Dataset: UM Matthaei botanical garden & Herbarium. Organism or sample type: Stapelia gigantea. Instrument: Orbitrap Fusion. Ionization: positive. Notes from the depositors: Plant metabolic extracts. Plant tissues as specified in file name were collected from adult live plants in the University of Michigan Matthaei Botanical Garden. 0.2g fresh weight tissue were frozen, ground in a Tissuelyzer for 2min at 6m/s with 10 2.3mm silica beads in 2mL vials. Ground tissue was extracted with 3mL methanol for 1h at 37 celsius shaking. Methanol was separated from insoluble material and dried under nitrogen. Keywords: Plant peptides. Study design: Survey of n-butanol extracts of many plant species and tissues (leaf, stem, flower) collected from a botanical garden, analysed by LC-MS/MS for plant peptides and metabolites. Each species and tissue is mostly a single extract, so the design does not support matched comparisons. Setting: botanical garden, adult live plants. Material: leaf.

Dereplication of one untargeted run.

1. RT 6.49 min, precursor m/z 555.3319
<8%: 95.0496 [C6H7O+], 127.0753, 133.1016, 249.1643, 251.1794, 293.1896 [C21H25O+], 555.3320 [C33H47O7+ (precursor)]
8-33%: 113.0599 [C6H9O2+], 145.0859 [C7H13O3+]
>33%: 455.2789 [C28H39O5+ loss of C5H8O2]
Annotation?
Ion formula C33H47O7+; adduct and structure open. Another ion of the same compound would help confirm this.

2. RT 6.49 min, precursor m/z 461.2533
<8%: 81.0707, 155.0855, 157.1013, 169.1013, 185.0956, 247.1475 [C19H19+], 249.1636, 265.1587, 267.1731, 277.1592, 279.1741 [C20H23O+ loss of C6H14O6], 289.1589, 293.1899, 297.1850 [C20H25O2+ loss of C6H12O5], 299.1647, 307.1683, 309.1842, 315.1563, 425.2321 [C26H33O5+ loss of 2 H2O]
8-33%: 83.0498 [C5H7O+], 171.0804 [C12H11O+], 173.0959 [C12H13O+], 215.1065 [C14H15O2+], 311.2002 [C21H27O2+ loss of C5H10O5], 325.1804 [C21H25O3+ loss of C5H12O4], 461.2567 [C26H37O7+ (precursor)]
>33%: 343.1899 [C21H27O4+ loss of C5H10O3], 443.2429 [C26H35O6+ loss of H2O]
Annotation?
Ion formula C26H37O7+; adduct and structure open.

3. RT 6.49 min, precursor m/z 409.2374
<8%: 81.0706, 83.0498 [C5H7O+], 95.0495, 105.0702, 119.0860 [C9H11+], 131.0860 [C10H11+], 143.0857, 147.0805, 151.0757, 155.0850 [C12H11+], 157.1014, 163.0753, 195.1167, 207.1167, 221.1330, 233.1322, 247.1475 [C19H19+ loss of C7H14O4], 249.1644 [C19H21+ loss of C7H12O4], 267.1742, 273.1634 [C21H21+ loss of C5H12O4], 279.1741 [C20H23O+ loss of C6H10O3], 281.1904, 409.2361 [C26H33O4+ (precursor)]
8-33%: 145.1013 [C11H13+], 159.1169 [C12H15+], 391.2263 [C26H31O3+ loss of H2O]
>33%: 291.1741 [C21H23O+ loss of C5H10O3], 309.1846 [C21H25O2+ loss of C5H8O2]
What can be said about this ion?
Ion formula C26H33O4+; adduct and structure open.

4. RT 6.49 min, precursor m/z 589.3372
<8%: 59.0501, 81.0704, 83.0497 [C5H7O+], 85.0653 [C5H9O+], 87.0448, 95.0856, 127.0754 [C7H11O2+], 155.0853, 158.1059, 249.1629 [C19H21+], 251.1790 [C19H23+], 267.1734, 291.1750 [C21H23O+], 327.1996, 407.0549, 411.2536, 453.2631
8-33%: 69.0342 [C4H5O+], 85.0288 [C4H5O2+], 95.0495 [C6H7O+], 145.0860 [C7H13O3+], 293.1910 [C21H25O+], 309.1840 [C21H25O2+], 311.2007 [C21H27O2+], 455.2793 [C28H39O5+ loss of C5H10O4], 571.3307
>33%: 113.0599 [C6H9O2+], 471.2741 [C28H39O6+ loss of C5H10O3]
Which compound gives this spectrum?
Ion formula C33H49O9+; adduct and structure open.

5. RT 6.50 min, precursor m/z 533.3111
<8%: 59.0501, 80.0436, 127.0759 [C7H11O2+], 133.0830, 155.0859, 157.1013, 165.1683, 169.0989, 183.1168, 195.1180, 223.1483, 242.9766, 249.1633, 251.1794 [C19H23+], 275.1785, 336.3414, 353.2097 [C23H29O3+ loss of C7H16O5], 371.2229 [C23H31O4+ loss of C7H14O4]
8-33%: 69.0342 [C4H5O+], 95.0495 [C6H7O+], 293.1896 [C21H25O+], 311.2007 [C21H27O2+], 515.3007 [C30H43O7+ loss of H2O]
>33%: 113.0599 [C6H9O2+], 145.0861 [C7H13O3+], 455.2787 [C28H39O5+ loss of C2H6O3]
What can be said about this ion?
Ion formula C30H45O8+; adduct and structure open.

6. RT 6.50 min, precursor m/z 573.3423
<8%: 59.0499, 67.0549, 81.0703, 83.0498, 85.0654, 87.0444, 105.0702, 107.0857, 121.1012, 127.0755 [C7H11O2+], 133.1013, 155.0854, 157.1012, 169.1014, 183.1171, 249.1643, 251.1794 [C19H23+], 275.1790, 393.2410, 411.2518, 555.3314 [C33H47O7+ loss of H2O]
8-33%: 69.0342 [C4H5O+], 95.0496 [C6H7O+], 113.0600 [C6H9O2+], 145.0860 [C7H13O3+], 293.1899 [C21H25O+], 311.2006 [C21H27O2+]
>33%: 455.2792 [C28H39O5+ loss of C5H10O3]
Best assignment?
Ion formula C33H49O8+; adduct and structure open. Class: Steroids and steroid derivatives.

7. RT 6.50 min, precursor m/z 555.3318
<8%: 59.0500, 67.0550, 83.0497, 87.0447, 107.0858, 119.0861, 127.0754, 133.1021, 147.0803, 155.0860, 157.1020, 185.1324, 223.1499, 249.1637, 251.1796, 275.1792, 555.3356 [C33H47O7+ (precursor)]
8-33%: 69.0342 [C4H5O+], 95.0497 [C6H7O+], 113.0600 [C6H9O2+], 145.0860 [C7H13O3+], 293.1898 [C21H25O+]
>33%: 455.2792 [C28H39O5+ loss of C5H8O2]
What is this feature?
Ion formula C33H47O7+; adduct and structure open. Another ion of the same compound would help confirm this.

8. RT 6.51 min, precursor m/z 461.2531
<8%: 145.1013, 153.0697, 155.0850, 173.0962 [C12H13O+], 187.1117, 237.1636, 247.1489, 249.1638, 251.1810, 265.1583, 279.1751 [C20H23O+ loss of C6H14O6], 281.1536, 283.1702, 289.1592, 293.1894 [C21H25O+ loss of C5H12O6], 297.1858 [C20H25O2+ loss of C6H12O5], 299.1640, 307.1697, 309.1864, 315.1573, 425.2312 [C26H33O5+ loss of 2 H2O]
8-33%: 83.0497 [C5H7O+], 171.0809 [C12H11O+], 215.1067 [C14H15O2+], 311.2003 [C21H27O2+ loss of C5H10O5], 325.1805 [C21H25O3+ loss of C5H12O4]
>33%: 343.1902 [C21H27O4+ loss of C5H10O3], 443.2430 [C26H35O6+ loss of H2O]
Annotation?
Ion formula C26H37O7+; adduct and structure open. Class: Steroids and steroid derivatives.

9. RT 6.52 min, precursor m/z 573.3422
<8%: 59.0500, 67.0549, 81.0704, 83.0498, 85.0654, 87.0446, 95.0859, 107.0857, 127.0756 [C7H11O2+], 133.1013, 143.0853, 155.0860, 157.1012, 169.1014, 183.1172, 249.1639, 251.1793 [C19H23+], 275.1792, 393.2415, 411.2540
8-33%: 69.0342 [C4H5O+], 95.0496 [C6H7O+], 113.0600 [C6H9O2+], 145.0859 [C7H13O3+], 293.1899 [C21H25O+], 311.2005 [C21H27O2+], 555.3322 [C33H47O7+ loss of H2O]
>33%: 455.2791 [C28H39O5+ loss of C5H10O3]
Best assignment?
Ion formula C33H49O8+; adduct and structure open. Class: Steroids and steroid derivatives.

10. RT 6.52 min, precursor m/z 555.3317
<8%: 59.0499, 67.0550, 81.0340, 81.0711, 83.0497, 85.0656, 87.0448, 101.0601, 107.0864, 127.0754 [C7H11O2+], 133.1012, 143.0858, 147.0807, 155.0850, 157.1012, 173.0959, 185.1333, 197.1333, 251.1796, 275.1798, 311.1999, 555.3291 [C33H47O7+ (precursor)]
8-33%: 69.0342 [C4H5O+], 95.0497 [C6H7O+], 113.0600 [C6H9O2+], 145.0858 [C7H13O3+], 293.1893 [C21H25O+]
>33%: 455.2791 [C28H39O5+ loss of C5H8O2]
Which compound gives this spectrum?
Ion formula C33H47O7+; adduct and structure open. Another ion of the same compound would help confirm this.

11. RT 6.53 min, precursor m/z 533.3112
<8%: 59.0497, 85.0652, 127.0756 [C7H11O2+], 157.1013, 171.1171, 245.2670, 249.1633, 251.1801 [C19H23+], 275.1808, 315.7607, 353.2113 [C23H29O3+ loss of C7H16O5], 371.2213
8-33%: 69.0342 [C4H5O+], 95.0497 [C6H7O+], 113.0600 [C6H9O2+], 145.0860 [C7H13O3+], 293.1903 [C21H25O+], 311.2015 [C21H27O2+], 515.3010 [C30H43O7+ loss of H2O]
>33%: 455.2791 [C28H39O5+ loss of C2H6O3]
Best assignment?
Ion formula C30H45O8+; adduct and structure open. Class: Steroids and steroid derivatives.

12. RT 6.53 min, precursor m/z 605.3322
<8%: 93.0712, 155.0859 [C12H11+], 187.1122 [C13H15O+], 455.1868, 534.6976
8-33%: 83.0498 [C5H7O+], 127.0758 [C7H11O2+], 215.1067 [C14H15O2+], 249.1633 [C19H21+], 293.1895 [C21H25O+], 297.1856 [C20H25O2+], 309.1865 [C21H25O2+], 311.2027, 325.1795 [C21H25O3+], 327.1953 [C21H27O3+], 343.1908 [C21H27O4+], 411.2173 [C25H31O5+ loss of C8H18O5], 425.2307 [C26H33O5+ loss of C7H16O5], 429.2276 [C25H33O6+ loss of C8H16O4]
>33%: 69.0341 [C4H5O+], 95.0496 [C6H7O+], 113.0601 [C6H9O2+], 145.0858 [C7H13O3+], 443.2421 [C26H35O6+ loss of C7H14O4], 455.2788 [C28H39O5+ loss of C5H10O5], 487.2713 [C28H39O7+ loss of C5H10O3], 587.3201 [C33H47O9+ loss of H2O]
Which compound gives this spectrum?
C33H49O10+; most likely C33H48O10 as [M+H]+. No structure assigned. Class: Steroids and steroid derivatives.
